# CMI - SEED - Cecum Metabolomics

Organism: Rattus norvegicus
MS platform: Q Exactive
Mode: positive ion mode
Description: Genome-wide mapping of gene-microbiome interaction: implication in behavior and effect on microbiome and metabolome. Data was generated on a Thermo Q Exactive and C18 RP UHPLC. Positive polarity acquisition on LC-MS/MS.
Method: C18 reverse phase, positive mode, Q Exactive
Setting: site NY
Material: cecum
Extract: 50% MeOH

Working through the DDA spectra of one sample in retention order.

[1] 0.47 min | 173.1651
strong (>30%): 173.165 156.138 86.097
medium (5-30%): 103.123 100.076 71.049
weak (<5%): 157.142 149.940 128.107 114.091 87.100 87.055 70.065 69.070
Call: Likely formula C9H20N2O ([M+H]+, ion C9H21N2O+). Likely class: Carboximidic acids and derivatives. Estimated probability 0.99.
Candidates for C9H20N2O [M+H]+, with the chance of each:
- 0.11 N-(5-aminopentyl)butanamide, CCCC(=O)NCCCCCN (in silico)
- 0.05 N-(5-aminopentyl)-2-methylpropanamide, CC(C)C(=O)NCCCCCN
- 0.84 something else
Assigned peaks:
- 71.049 C4H7O+
- 86.097 C5H12N+ (loss of C4H9NO)
- 100.076 C5H10NO+ (loss of C4H11N)
- 103.123 C5H15N2+ (loss of C4H6O)
- 128.107 C7H14NO+ (loss of C2H7N)
- 156.138 C9H18NO+ (loss of NH3)
- 173.165 precursor

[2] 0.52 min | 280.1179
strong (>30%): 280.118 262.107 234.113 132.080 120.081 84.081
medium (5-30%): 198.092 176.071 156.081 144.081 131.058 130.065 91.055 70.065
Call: The ion is C14H18NO5+. Estimated probability 0.93.
Assigned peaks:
- 70.065 C4H8N+
- 84.081 C5H10N+
- 91.055 C7H7+
- 120.081 C8H10N+
- 130.065 C9H8N+
- 132.080 C9H10N+
- 144.081 C10H10N+
- 156.081 C11H10N+
- 176.071 C10H10NO2+
- 198.092 C13H12NO+ (loss of CH6O4)
- 234.113 C13H16NO3+ (loss of CH2O2)
- 262.107 C14H16NO4+ (loss of H2O)
- 280.118 precursor

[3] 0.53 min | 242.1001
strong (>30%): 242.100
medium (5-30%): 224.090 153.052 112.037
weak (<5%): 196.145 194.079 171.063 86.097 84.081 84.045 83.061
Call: Putatively pantothenic acid (C9H17NO5, [M+Na]+): CC(C)(CO)C(O)C(=O)NCCC(=O)O. Class: Organic oxygen compounds / Organooxygen compounds.
Assigned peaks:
- 112.037 C3H7NNaO2+
- 153.052 C6H10NaO3+ (loss of C3H7NO2)
- 171.063 C6H12NaO4+ (loss of C3H5NO)
- 194.079 C8H13NNaO3+ (loss of CH4O2)
- 224.090 C9H15NNaO4+ (loss of H2O)
- 242.100 precursor

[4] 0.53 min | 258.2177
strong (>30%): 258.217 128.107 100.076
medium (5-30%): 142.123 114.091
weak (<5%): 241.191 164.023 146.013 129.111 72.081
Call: Likely formula C13H27N3O2 ([M+H]+, ion C13H28N3O2+). Estimated probability 0.86.
Candidates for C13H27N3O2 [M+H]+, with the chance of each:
- 0.12 CCCC(=O)NCCCCNCCCNC(C)=O (in silico)
- 0.07 CCCC(=O)NCCCNCCCCNC(C)=O (in silico)
- 0.81 something else
Assigned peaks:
- 100.076 C5H10NO+
- 114.091 C6H12NO+
- 128.107 C7H14NO+
- 142.123 C8H16NO+
- 241.191 C13H25N2O2+ (loss of NH3)
- 258.217 precursor

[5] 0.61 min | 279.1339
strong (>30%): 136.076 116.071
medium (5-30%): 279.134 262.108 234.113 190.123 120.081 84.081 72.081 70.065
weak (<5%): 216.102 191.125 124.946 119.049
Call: tyrosyl-proline, C14H18N2O4, [M+H]+, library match (level 2). SMILES NC(Cc1ccc(O)cc1)C(=O)N1CCCC1C(=O)O. Compound class: Carboxylic acids and derivatives.
Assigned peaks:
- 70.065 C4H8N+ pyrrolinium (proline/pyrrolidine immonium)
- 72.081 C4H10N+
- 84.081 C5H10N+
- 116.071 C5H10NO2+ from *N1CCCC1C(=O)O
- 119.049 C8H7O+
- 120.081 C8H10N+ phenylalanine immonium
- 136.076 C8H10NO+ tyrosine immonium
- 216.102 C13H14NO2+ (loss of CH5NO2)
- 234.113 C13H16NO3+ (loss of CH3NO)
- 262.108 C14H16NO4+ (loss of NH3)
- 279.134 precursor

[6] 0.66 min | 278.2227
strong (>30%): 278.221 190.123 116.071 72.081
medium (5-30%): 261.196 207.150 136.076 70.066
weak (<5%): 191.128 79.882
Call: Likely formula C16H27N3O ([M+H]+, ion C16H28N3O+). Estimated probability 0.94.
Candidates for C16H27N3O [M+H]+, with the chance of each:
- 0.14 NCCCCNCCCNC(=O)CCc1ccccc1 (in silico)
- 0.05 CCc1ccc(C(=O)NCCCNCCCCN)cc1 (in silico)
- 0.03 NCCCNCCCCNC(=O)CCc1ccccc1 (in silico)
- 0.78 something else
Assigned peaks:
- 70.066 C4H8N+
- 72.081 C4H10N+
- 136.076 C8H10NO+
- 190.123 C12H16NO+ (loss of C4H12N2)
- 207.150 C12H19N2O+ (loss of C4H9N)
- 261.196 C16H25N2O+ (loss of NH3)
- 278.221 precursor

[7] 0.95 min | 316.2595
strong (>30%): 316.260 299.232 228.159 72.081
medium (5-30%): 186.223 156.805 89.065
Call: Likely formula C16H33N3O3 ([M+H]+, ion C16H34N3O3+). Estimated probability 0.95.
Candidates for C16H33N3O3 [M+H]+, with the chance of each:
- 0.14 NCCCCNCCCNC(=O)CCCCCCCC(=O)O (in silico)
- 0.06 NCCCNCCCCNC(=O)CCCCCCCC(=O)O (in silico)
- 0.80 something else
Assigned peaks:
- 72.081 C4H10N+
- 228.159 C12H22NO3+ (loss of C4H12N2)
- 299.232 C16H31N2O3+ (loss of NH3)
- 316.260 precursor

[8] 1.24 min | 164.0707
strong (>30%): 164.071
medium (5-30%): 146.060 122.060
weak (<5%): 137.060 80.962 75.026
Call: Likely formula C9H9NO2 ([M+H]+, ion C9H10NO2+). Estimated probability 0.92.
Candidates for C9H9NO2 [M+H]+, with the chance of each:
- 0.30 1H-quinoline-2,2-diol, OC1(O)C=Cc2ccccc2N1
- 0.08 N-(2-oxabicyclo[2.2.2]octa-1(6),4,7-trien-6-yl)acetamide, CC(=O)Nc1cc2ccc1OC2
- 0.06 7-Hydroxy-3,4-dihydrocarbostyril, O=C1CCc2ccc(O)cc2N1
- 0.05 2-hydroxy-2-(4-methoxyphenyl)acetonitrile, COc1ccc(C(O)C#N)cc1
- 0.51 something else
Assigned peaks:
- 122.060 C7H8NO+ (loss of C2H2O)
- 137.060 C8H9O2+ (loss of HCN)
- 146.060 C9H8NO+ (loss of H2O)
- 164.071 precursor

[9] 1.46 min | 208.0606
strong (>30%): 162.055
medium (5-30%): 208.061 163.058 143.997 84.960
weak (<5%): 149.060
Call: Likely formula C10H9NO4 ([M+H]+, ion C10H10NO4+). Estimated probability 0.92.
Assigned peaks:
- 162.055 C9H8NO2+ (loss of CH2O2)
- 208.061 precursor

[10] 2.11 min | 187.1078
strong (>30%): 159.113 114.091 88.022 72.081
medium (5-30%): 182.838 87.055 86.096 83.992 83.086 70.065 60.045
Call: The ion is C8H15N2O3+. Likely class: Carboxylic acids and derivatives. Estimated probability 0.99.
Candidates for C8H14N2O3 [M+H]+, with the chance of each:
- 0.38 3-(hydroxymethyl)-6-propan-2-ylpiperazine-2,5-dione, CC(C)C1NC(=O)C(CO)NC1=O
- 0.62 something else
Assigned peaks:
- 60.045 C2H6NO+
- 70.065 C4H8N+
- 72.081 C4H10N+
- 83.086 C6H11+
- 86.096 C5H12N+
- 87.055 C3H7N2O+
- 114.091 C6H12NO+ (loss of C2H3NO2)
- 159.113 C7H15N2O2+ (loss of CO)

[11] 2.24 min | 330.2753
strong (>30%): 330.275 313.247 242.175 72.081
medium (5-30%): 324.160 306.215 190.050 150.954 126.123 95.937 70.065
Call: Likely formula C17H35N3O3 ([M+H]+, ion C17H36N3O3+). Estimated probability 0.94.
Candidates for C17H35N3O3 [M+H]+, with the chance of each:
- 0.14 NCCCCNCCCNC(=O)CCCCCCCCC(=O)O (in silico)
- 0.07 NCCCNCCCCNC(=O)CCCCCCCCC(=O)O (in silico)
- 0.79 something else
Assigned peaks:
- 70.065 C4H8N+
- 72.081 C4H10N+
- 242.175 C13H24NO3+ (loss of C4H12N2)
- 330.275 precursor

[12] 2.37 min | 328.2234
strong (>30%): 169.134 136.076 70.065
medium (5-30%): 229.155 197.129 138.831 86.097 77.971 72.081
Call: Likely formula C16H29N3O4 ([M+H]+, ion C16H30N3O4+). Estimated probability 0.97.
Candidates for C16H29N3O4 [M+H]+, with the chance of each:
- 0.08 Pro-Val-Ile, CCC(C)C(NC(=O)C(NC(=O)C1CCCN1)C(C)C)C(=O)O
- 0.05 Diprotin B, CC(C)CC(NC(=O)C1CCCN1C(=O)C(N)C(C)C)C(=O)O
- 0.87 something else
Assigned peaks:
- 70.065 C4H8N+
- 72.081 C4H10N+
- 86.097 C5H12N+
- 136.076 C8H10NO+
- 169.134 C9H17N2O+
- 197.129 C10H17N2O2+
- 229.155 C11H21N2O3+ (loss of C5H9NO)

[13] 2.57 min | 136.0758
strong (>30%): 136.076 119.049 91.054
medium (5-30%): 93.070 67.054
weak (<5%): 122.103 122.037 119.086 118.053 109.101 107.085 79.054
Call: The ion is C8H10NO+. Estimated probability 1.00.
Assigned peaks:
- 67.054 C5H7+ (loss of C3H3NO)
- 79.054 C6H7+ (loss of C2H3NO)
- 91.054 C7H7+ (loss of CH3NO)
- 93.070 C7H9+ (loss of HNCO)
- 119.049 C8H7O+ (loss of NH3)
- 136.076 precursor

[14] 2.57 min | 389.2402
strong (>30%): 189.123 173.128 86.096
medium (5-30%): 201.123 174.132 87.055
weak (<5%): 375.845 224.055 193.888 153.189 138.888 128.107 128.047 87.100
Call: Likely formula C17H32N4O6 ([M+H]+, ion C17H33N4O6+). Likely class: Polypeptides. Estimated probability 0.98.
Candidates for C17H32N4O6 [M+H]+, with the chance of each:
- 0.12 CC(C)CC(NC(=O)C(N)CO)C(=O)NC(CC(C)C)C(=O)NCC(=O)O (in silico)
- 0.03 CCC(C)C(NC(=O)C(N)CO)C(=O)NC(CC(C)C)C(=O)NCC(=O)O (in silico)
- 0.85 something else
Assigned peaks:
- 86.096 C5H12N+
- 87.055 C3H7N2O+
- 173.128 C8H17N2O2+
- 189.123 C8H17N2O3+
- 201.123 C9H17N2O3+

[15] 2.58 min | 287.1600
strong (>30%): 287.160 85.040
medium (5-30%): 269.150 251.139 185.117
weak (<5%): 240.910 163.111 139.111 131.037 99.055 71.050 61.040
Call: Likely formula C13H22N2O5 ([M+H]+, ion C13H23N2O5+). Estimated probability 0.84.
Candidates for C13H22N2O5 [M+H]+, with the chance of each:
- 0.13 O=C(O)CCCCCCCC(C(=O)O)C1CNC(=O)N1 (in silico)
- 0.87 something else
Assigned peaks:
- 85.040 C3H5N2O+
- 99.055 C4H7N2O+
- 185.117 C10H17O3+
- 251.139 C13H19N2O3+ (loss of 2 H2O)
- 269.150 C13H21N2O4+ (loss of H2O)
- 287.160 precursor

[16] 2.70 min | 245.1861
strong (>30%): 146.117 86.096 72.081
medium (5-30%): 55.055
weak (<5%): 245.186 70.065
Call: Likely formula C12H24N2O3 ([M+H]+, ion C12H25N2O3+). Likely class: Carboxylic acids and derivatives. Estimated probability 1.00.
Assigned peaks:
- 55.055 C4H7+
- 72.081 C4H10N+
- 86.096 C5H12N+
- 146.117 C7H16NO2+ (loss of C5H9NO)
- 245.186 precursor

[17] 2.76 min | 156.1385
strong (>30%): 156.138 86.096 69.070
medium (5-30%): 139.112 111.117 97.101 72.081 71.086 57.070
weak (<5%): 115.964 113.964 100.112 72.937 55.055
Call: The ion is C9H18NO+. Estimated probability 1.00.
Assigned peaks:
- 57.070 C4H9+ (loss of C5H9NO)
- 69.070 C5H9+ (loss of C4H9NO)
- 71.086 C5H11+ (loss of C4H7NO)
- 72.081 C4H10N+ (loss of C5H8O)
- 86.096 C5H12N+ (loss of C4H6O)
- 97.101 C7H13+ (loss of C2H5NO)
- 100.112 C6H14N+ (loss of C3H4O)
- 111.117 C8H15+ (loss of CH3NO)
- 139.112 C9H15O+ (loss of NH3)
- 156.138 precursor

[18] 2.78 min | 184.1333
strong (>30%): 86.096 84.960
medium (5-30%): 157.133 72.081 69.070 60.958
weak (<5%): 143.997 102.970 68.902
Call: The ion is C10H18NO2+. Estimated probability 1.00.
Assigned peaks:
- 69.070 C5H9+
- 72.081 C4H10N+
- 86.096 C5H12N+ (loss of C5H6O2)

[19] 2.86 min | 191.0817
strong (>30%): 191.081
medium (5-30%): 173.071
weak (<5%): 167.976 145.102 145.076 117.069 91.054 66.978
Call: The ion is C10H11N2O2+. Possibly formed in the source. Estimated probability 0.99.
Assigned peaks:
- 91.054 C7H7+
- 117.069 C9H9+ (loss of CH2N2O2)
- 145.076 C9H9N2+ (loss of CH2O2)
- 173.071 C10H9N2O+ (loss of H2O)
- 191.081 precursor

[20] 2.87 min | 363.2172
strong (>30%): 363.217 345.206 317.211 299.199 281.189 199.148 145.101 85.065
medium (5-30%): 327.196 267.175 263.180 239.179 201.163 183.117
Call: Likely formula C21H30O5 ([M+H]+, ion C21H31O5+). Likely class: Steroids and steroid derivatives. Estimated probability 0.91.
Candidates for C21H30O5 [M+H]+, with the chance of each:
- 0.10 5beta-Dihydroaldosterone, CC12CCC(=O)CC1CCC1C2C(O)CC2(C=O)C(C(=O)CO)CCC12
- 0.05 CC(=O)C1CCC2C3CCC4CC(=O)CCC4(C)C3C(O)CC12C(=O)O
- 0.85 something else
Assigned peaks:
- 85.065 C5H9O+
- 145.101 C11H13+
- 183.117 C14H15+
- 199.148 C15H19+
- 201.163 C15H21+
- 239.179 C18H23+
- 263.180 C20H23+
- 267.175 C19H23O+ (loss of C2H8O4)
- 281.189 C20H25O+ (loss of CH6O4)
- 317.211 C20H29O3+ (loss of CH2O2)
- 327.196 C21H27O3+ (loss of 2 H2O)
- 345.206 C21H29O4+ (loss of H2O)
- 363.217 precursor

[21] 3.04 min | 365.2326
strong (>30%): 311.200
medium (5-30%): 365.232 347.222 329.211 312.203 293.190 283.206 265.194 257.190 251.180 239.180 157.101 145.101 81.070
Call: Likely formula C21H32O5 ([M+H]+, ion C21H33O5+). Estimated probability 0.84.
Candidates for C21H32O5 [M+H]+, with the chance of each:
- 0.27 3a,11b,21-Trihydroxy-20-oxo-5b-pregnan-18-al, CC12CCC(O)CC1CCC1C2C(O)CC2(C=O)C(C(=O)CO)CCC12
- 0.16 Tetrahydrocortisone, CC12CCC(O)CC1CCC1C2C(=O)CC2(C)C1CCC2(O)C(=O)CO
- 0.05 Tetrahydroaldosterone, CC12CCC(O)CC1CCC1C2C2CC3(C(O)O2)C(C(=O)CO)CCC13
- 0.52 something else
Assigned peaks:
- 81.070 C6H9+
- 145.101 C11H13+
- 157.101 C12H13+
- 239.180 C18H23+
- 251.180 C19H23+
- 257.190 C18H25O+
- 283.206 C20H27O+ (loss of CH6O4)
- 293.190 C21H25O+ (loss of H8O4)
- 311.200 C21H27O2+ (loss of 3 H2O)
- 329.211 C21H29O3+ (loss of 2 H2O)
- 347.222 C21H31O4+ (loss of H2O)
- 365.232 precursor

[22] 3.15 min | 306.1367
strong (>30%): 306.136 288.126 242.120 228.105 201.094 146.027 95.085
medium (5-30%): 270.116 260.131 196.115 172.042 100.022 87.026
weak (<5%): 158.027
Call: Likely formula C13H23NO5S ([M+H]+, ion C13H24NO5S+). Likely class: Carboxylic acids and derivatives. Estimated probability 0.99.
Assigned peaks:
- 87.026 C4H7S+
- 95.085 C7H11+
- 100.022 C4H6NS+
- 146.027 C5H8NO2S+
- 158.027 C6H8NO2S+
- 172.042 C7H10NO2S+
- 196.115 C11H18NS+
- 201.094 C10H17O2S+
- 228.105 C11H18NO2S+ (loss of C2H6O3)
- 242.120 C12H20NO2S+ (loss of CH2O2 + H2O)
- 260.131 C12H22NO3S+ (loss of CH2O2)
- 270.116 C13H20NO3S+ (loss of 2 H2O)
- 288.126 C13H22NO4S+ (loss of H2O)
- 306.136 precursor

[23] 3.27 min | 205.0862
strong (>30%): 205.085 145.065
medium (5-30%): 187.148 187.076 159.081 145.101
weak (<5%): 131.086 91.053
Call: The ion is C12H13O3+. Estimated probability 1.00.
Assigned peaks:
- 131.086 C10H11+ (loss of C2H2O3)
- 145.065 C10H9O+ (loss of C2H4O2)
- 159.081 C11H11O+ (loss of CH2O2)
- 187.076 C12H11O2+ (loss of H2O)
- 205.085 precursor

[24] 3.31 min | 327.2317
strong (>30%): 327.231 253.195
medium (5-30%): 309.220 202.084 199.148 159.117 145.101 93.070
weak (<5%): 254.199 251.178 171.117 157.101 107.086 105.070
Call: The ion is C22H31O2+. Likely class: Steroids and steroid derivatives. Estimated probability 1.00.
Assigned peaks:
- 93.070 C7H9+
- 105.070 C8H9+
- 107.086 C8H11+
- 145.101 C11H13+
- 157.101 C12H13+
- 159.117 C12H15+
- 171.117 C13H15+
- 199.148 C15H19+
- 253.195 C19H25+ (loss of C3H6O2)
- 309.220 C22H29O+ (loss of H2O)
- 327.231 precursor

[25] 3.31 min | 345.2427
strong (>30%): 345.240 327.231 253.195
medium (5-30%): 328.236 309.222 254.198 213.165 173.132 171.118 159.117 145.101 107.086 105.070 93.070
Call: The ion is C22H33O3+. Likely class: Steroids and steroid derivatives. Estimated probability 0.99.
Assigned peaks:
- 93.070 C7H9+
- 105.070 C8H9+
- 107.086 C8H11+
- 145.101 C11H13+
- 159.117 C12H15+
- 171.118 C13H15+
- 173.132 C13H17+
- 253.195 C19H25+ (loss of C3H8O3)
- 309.222 C22H29O+ (loss of 2 H2O)
- 327.231 C22H31O2+ (loss of H2O)
- 345.240 precursor

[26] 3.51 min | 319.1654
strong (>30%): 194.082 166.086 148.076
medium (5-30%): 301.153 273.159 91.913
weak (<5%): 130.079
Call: Likely formula C17H22N2O4 ([M+H]+, ion C17H23N2O4+). Estimated probability 0.95.
Assigned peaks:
- 148.076 C9H10NO+
- 166.086 C9H12NO2+
- 194.082 C10H12NO3+

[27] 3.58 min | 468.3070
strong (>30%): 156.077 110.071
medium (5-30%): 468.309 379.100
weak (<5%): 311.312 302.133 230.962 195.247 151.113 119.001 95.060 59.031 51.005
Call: Likely formula C24H41N3O6 ([M+H]+, ion C24H42N3O6+). Likely class: Carboxylic acids and derivatives. Estimated probability 0.95.
Assigned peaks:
- 95.060 C5H7N2+
- 110.071 C5H8N3+
- 156.077 C6H10N3O2+
- 468.309 precursor

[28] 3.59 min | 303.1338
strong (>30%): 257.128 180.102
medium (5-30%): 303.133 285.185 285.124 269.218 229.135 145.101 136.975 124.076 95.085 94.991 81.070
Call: Likely formula C16H18N2O4 ([M+H]+, ion C16H19N2O4+). Estimated probability 0.91.
Candidates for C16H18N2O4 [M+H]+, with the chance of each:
- 0.17 C=CC1=C(C)C(=CC2=C(C)C(CCC(=O)O)C(=O)N2)NC1=O
- 0.83 something else
Assigned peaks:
- 81.070 C6H9+
- 95.085 C7H11+
- 124.076 C7H10NO+
- 145.101 C11H13+
- 180.102 C10H14NO2+
- 257.128 C15H17N2O2+ (loss of CH2O2)
- 285.124 C16H17N2O3+ (loss of H2O)
- 303.133 precursor

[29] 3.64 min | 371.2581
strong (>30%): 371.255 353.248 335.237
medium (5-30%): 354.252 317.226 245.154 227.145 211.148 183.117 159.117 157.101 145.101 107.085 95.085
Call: Level 3: related to the [M+H-H2O]+ ion of 12-Ketolithocholic acid, CC(CCC(=O)O)C1CCC2C3CCC4CC(O)CCC4(C)C3CC(=O)C12C, with -H2 (-2.0157 Da). 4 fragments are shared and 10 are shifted. That gives C24H35O3+. The scaffold is a hypothesis.
Assigned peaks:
- 95.085 C7H11+
- 107.085 C8H11+
- 145.101 C11H13+
- 157.101 C12H13+
- 159.117 C12H15+
- 183.117 C14H15+
- 211.148 C16H19+
- 245.154 C16H21O2+
- 317.226 C24H29+ (loss of 3 H2O)
- 335.237 C24H31O+ (loss of 2 H2O)
- 353.248 C24H33O2+ (loss of H2O)
- 371.255 precursor

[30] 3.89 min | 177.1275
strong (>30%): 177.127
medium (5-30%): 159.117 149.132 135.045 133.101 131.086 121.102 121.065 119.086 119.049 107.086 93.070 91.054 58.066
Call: The ion is C12H17O+. Possibly formed in the source. Estimated probability 1.00.
Assigned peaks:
- 91.054 C7H7+ (loss of C5H10O)
- 93.070 C7H9+ (loss of C5H8O)
- 107.086 C8H11+ (loss of C4H6O)
- 119.049 C8H7O+ (loss of C4H10)
- 119.086 C9H11+ (loss of C3H6O)
- 121.065 C8H9O+ (loss of C4H8)
- 121.102 C9H13+ (loss of C3H4O)
- 131.086 C10H11+ (loss of C2H6O)
- 133.101 C10H13+ (loss of C2H4O)
- 149.132 C11H17+ (loss of CO)
- 159.117 C12H15+ (loss of H2O)
- 177.127 precursor
